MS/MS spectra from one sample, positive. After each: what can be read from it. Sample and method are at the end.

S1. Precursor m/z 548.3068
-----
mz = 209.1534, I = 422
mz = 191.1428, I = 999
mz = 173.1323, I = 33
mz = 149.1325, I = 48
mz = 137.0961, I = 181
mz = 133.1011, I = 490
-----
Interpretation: Ion formula C26H46NO11+; adduct and structure open. Likely class: Fatty Acyls. (p = 0.99). RT = 4.6 min.
Annotated peaks: m/z 209.1534 C13H21O2+; m/z 191.1428 C13H19O+; m/z 149.1325 C11H17+; m/z 137.0961 C9H13O+; m/z 133.1011 C10H13+

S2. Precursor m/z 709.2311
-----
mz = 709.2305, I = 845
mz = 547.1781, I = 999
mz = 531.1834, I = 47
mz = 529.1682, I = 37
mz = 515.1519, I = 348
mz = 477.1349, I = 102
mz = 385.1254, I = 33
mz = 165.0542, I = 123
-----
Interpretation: [M+Na]+ of C31H42O17. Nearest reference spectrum Nuezhenide, CC=C1C(OC2OC(CO)C(O)C(O)C2O)OC=C(C(=O)OC)C1CC(=O)OCC1OC(OCCc2ccc(O)cc2)C(O)C(O)C1O; the fit is partial, so an isomer is as likely. (Lipids and lipid-like molecules > Saccharolipids). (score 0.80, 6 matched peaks). RT = 4.6 min.
Annotated peaks: m/z 709.2305 C31H42NaO17+ (precursor); m/z 547.1781 C25H32NaO12+; m/z 529.1682 C25H30NaO11+; m/z 515.1519 C24H28NaO11+; m/z 165.0542 C9H9O3+

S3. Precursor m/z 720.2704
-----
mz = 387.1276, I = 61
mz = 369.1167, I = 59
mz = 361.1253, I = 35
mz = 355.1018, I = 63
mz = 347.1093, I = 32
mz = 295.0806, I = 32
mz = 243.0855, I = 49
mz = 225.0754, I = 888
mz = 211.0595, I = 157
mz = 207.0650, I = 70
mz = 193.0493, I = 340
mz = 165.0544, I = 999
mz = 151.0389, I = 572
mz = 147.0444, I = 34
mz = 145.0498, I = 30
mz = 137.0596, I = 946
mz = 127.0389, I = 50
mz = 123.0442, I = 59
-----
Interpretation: C31H42O18, [M+NH4]+: Neonuezhenide or an isomer (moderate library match). CC=C1C(OC2OC(CO)C(O)C(O)C2O)OC=C(C(=O)OC)C1CC(=O)OCC1OC(OCCc2ccc(O)c(O)c2)C(O)C(O)C1O. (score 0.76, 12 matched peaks). RT = 4.6 min.
Annotated peaks: m/z 387.1276 C17H23O10+; m/z 369.1167 C17H21O9+; m/z 355.1018 C16H19O9+; m/z 225.0754 C11H13O5+; m/z 211.0595 C10H11O5+; m/z 207.0650 C11H11O4+; m/z 193.0493 C10H9O4+; m/z 165.0544 C9H9O3+; m/z 151.0389 C8H7O3+; m/z 137.0596 C8H9O2+; m/z 123.0442 C7H7O2+

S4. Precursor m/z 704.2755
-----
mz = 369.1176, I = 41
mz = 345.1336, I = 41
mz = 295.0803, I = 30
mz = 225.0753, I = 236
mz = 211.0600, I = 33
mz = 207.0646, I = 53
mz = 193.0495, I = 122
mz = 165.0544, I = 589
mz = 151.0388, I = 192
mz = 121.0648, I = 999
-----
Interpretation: Formula C31H42O17, ion [M+NH4]+. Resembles Nuezhenide (CC=C1C(OC2OC(CO)C(O)C(O)C2O)OC=C(C(=O)OC)C1CC(=O)OCC1OC(OCCc2ccc(O)cc2)C(O)C(O)C1O) but not peak for peak; possibly an isomer. Alternative with the same formula: Excelside b (CC=C1C(OC2OC(COC3OC(CO)C(O)C(O)C3O)C(O)C(O)C2O)OC=C(C(=O)OC)C1CC(=O)OCCc1ccc(O)cc1). RT = 4.5 min.
Annotated peaks: m/z 369.1176 C17H21O9+; m/z 295.0803 C14H15O7+; m/z 225.0753 C11H13O5+; m/z 211.0600 C10H11O5+; m/z 207.0646 C11H11O4+; m/z 193.0495 C10H9O4+; m/z 165.0544 C9H9O3+; m/z 151.0388 C8H7O3+; m/z 121.0648 C8H9O+

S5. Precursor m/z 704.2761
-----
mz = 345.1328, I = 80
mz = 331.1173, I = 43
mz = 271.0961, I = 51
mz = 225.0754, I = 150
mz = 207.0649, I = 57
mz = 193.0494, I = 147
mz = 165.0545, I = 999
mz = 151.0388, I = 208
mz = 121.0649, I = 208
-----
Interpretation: [M+NH4]+ of Nuezhenide (C31H42O17); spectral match. C(C)=C1C(OC2OC(CO)C(O)C(O)C2O)OC=C(C(=O)OC)C1CC(=O)OCC1OC(OCCc2ccc(O)cc2)C(O)C(O)C1O No standard was run, so an isomer is possible. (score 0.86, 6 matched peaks). RT = 4.6 min.
Annotated peaks: m/z 225.0754 C11H13O5+; m/z 207.0649 C11H11O4+; m/z 193.0494 C10H9O4+; m/z 165.0545 C9H9O3+; m/z 151.0388 C8H7O3+; m/z 121.0649 C8H9O+

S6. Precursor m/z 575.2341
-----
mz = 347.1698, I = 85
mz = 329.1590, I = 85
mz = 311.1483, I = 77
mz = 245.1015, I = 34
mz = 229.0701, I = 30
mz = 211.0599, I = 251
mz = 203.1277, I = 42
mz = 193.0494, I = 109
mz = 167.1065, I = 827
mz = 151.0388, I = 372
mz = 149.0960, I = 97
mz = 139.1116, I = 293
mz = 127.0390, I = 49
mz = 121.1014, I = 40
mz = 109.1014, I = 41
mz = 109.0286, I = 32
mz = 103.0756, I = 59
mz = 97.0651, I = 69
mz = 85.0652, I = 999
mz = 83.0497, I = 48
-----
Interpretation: Likely formula C26H38O14 ([M+H]+, ion C26H39O14+). (p = 0.96). RT = 4.6 min.
Annotated peaks: m/z 347.1698 C16H27O8+; m/z 329.1590 C16H25O7+; m/z 311.1483 C16H23O6+; m/z 211.0599 C10H11O5+; m/z 203.1277 C10H19O4+; m/z 193.0494 C10H9O4+; m/z 167.1065 C10H15O2+; m/z 151.0388 C8H7O3+; m/z 149.0960 C10H13O+; m/z 139.1116 C9H15O+; m/z 127.0390 C6H7O3+; m/z 121.1014 C9H13+; m/z 109.1014 C8H13+; m/z 103.0756 C5H11O2+; m/z 97.0651 C6H9O+; m/z 85.0652 C5H9O+; m/z 83.0497 C5H7O+

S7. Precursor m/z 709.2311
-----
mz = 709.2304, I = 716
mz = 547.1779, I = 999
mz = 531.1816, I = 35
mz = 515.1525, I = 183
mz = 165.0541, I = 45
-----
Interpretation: Putatively Nuezhenide (C31H42O17, [M+Na]+): CC=C1C(OC2OC(CO)C(O)C(O)C2O)OC=C(C(=O)OC)C1CC(=O)OCC1OC(OCCc2ccc(O)cc2)C(O)C(O)C1O A positional isomer or stereoisomer could give the same spectrum. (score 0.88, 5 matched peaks). RT = 4.6 min.
Annotated peaks: m/z 709.2304 C31H42NaO17+ (precursor); m/z 547.1779 C25H32NaO12+; m/z 531.1816 C25H32NaO11+; m/z 515.1525 C24H28NaO11+; m/z 165.0541 C9H9O3+

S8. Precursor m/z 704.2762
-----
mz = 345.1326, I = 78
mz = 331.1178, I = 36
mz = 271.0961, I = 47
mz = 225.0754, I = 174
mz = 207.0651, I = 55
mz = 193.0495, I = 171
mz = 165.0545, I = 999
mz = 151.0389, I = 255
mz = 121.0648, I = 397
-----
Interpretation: C31H42O17, [M+NH4]+: Nuezhenide or an isomer (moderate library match). CC=C1C(OC2OC(CO)C(O)C(O)C2O)OC=C(C(=O)OC)C1CC(=O)OCC1OC(OCCc2ccc(O)cc2)C(O)C(O)C1O. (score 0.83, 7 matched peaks). RT = 4.6 min.
Annotated peaks: m/z 225.0754 C11H13O5+; m/z 207.0651 C11H11O4+; m/z 193.0495 C10H9O4+; m/z 165.0545 C9H9O3+; m/z 151.0389 C8H7O3+; m/z 121.0648 C8H9O+

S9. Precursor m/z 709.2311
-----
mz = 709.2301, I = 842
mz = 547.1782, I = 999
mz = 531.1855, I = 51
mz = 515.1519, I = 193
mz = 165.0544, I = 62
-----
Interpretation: C31H42O17, seen as [M+Na]+. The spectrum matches Nuezhenide, CC=C1C(OC2OC(CO)C(O)C(O)C2O)OC=C(C(=O)OC)C1CC(=O)OCC1OC(OCCc2ccc(O)cc2)C(O)C(O)C1O (MSI level 2). Stereochemistry is not determined. Class: Saccharolipids. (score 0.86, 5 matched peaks). RT = 4.6 min.
Annotated peaks: m/z 709.2301 C31H42NaO17+ (precursor); m/z 547.1782 C25H32NaO12+; m/z 515.1519 C24H28NaO11+; m/z 165.0544 C9H9O3+

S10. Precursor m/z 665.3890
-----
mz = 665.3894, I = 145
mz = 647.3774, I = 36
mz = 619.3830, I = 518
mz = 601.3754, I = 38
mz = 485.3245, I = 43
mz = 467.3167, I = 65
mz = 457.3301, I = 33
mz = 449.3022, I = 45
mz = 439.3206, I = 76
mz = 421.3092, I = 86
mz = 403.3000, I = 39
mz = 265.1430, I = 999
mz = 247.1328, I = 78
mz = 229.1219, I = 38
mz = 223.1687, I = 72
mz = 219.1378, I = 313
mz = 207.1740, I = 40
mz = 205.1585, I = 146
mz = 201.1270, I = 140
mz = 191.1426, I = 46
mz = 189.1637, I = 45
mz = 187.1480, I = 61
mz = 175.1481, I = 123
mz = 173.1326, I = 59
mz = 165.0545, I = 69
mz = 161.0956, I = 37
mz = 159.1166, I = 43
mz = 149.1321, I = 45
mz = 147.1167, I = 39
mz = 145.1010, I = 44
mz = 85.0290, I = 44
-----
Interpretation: Likely formula C36H56O11 ([M+H]+, ion C36H57O11+). (p = 0.98). RT = 4.6 min.
Annotated peaks: m/z 665.3894 C36H57O11+ (precursor); m/z 619.3830 C35H55O9+; m/z 485.3245 C30H45O5+; m/z 467.3167 C30H43O4+; m/z 439.3206 C29H43O3+; m/z 421.3092 C29H41O2+; m/z 265.1430 C15H21O4+; m/z 247.1328 C15H19O3+; m/z 223.1687 C14H23O2+; m/z 219.1378 C14H19O2+; m/z 205.1585 C14H21O+; m/z 201.1270 C14H17O+; m/z 191.1426 C13H19O+; m/z 189.1637 C14H21+; m/z 187.1480 C14H19+; m/z 175.1481 C13H19+; m/z 173.1326 C13H17+; m/z 165.0545 C9H9O3+; m/z 159.1166 C12H15+; m/z 149.1321 C11H17+; m/z 145.1010 C11H13+; m/z 85.0290 C4H5O2+

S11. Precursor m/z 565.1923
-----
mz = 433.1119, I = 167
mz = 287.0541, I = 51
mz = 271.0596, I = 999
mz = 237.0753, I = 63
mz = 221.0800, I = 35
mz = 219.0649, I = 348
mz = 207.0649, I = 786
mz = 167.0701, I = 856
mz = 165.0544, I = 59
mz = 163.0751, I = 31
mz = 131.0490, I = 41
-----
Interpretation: Ion formula C27H33O13+; adduct and structure open. (p = 0.91). RT = 4.6 min.
Annotated peaks: m/z 433.1119 C21H21O10+; m/z 287.0541 C15H11O6+; m/z 271.0596 C15H11O5+; m/z 237.0753 C12H13O5+; m/z 219.0649 C12H11O4+; m/z 207.0649 C11H11O4+; m/z 167.0701 C9H11O3+; m/z 165.0544 C9H9O3+; m/z 131.0490 C9H7O+

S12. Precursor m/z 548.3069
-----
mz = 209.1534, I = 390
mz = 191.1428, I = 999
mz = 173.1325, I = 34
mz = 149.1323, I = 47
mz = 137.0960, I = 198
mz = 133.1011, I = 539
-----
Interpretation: Ion formula C26H46NO11+; adduct and structure open. Likely class: Fatty Acyls. (p = 0.99). RT = 4.6 min.
Annotated peaks: m/z 209.1534 C13H21O2+; m/z 191.1428 C13H19O+; m/z 149.1323 C11H17+; m/z 137.0960 C9H13O+; m/z 133.1011 C10H13+

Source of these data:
Source: Fraxinus pennsylvanica
Mass spectrometer: Orbitrap Fusion
Run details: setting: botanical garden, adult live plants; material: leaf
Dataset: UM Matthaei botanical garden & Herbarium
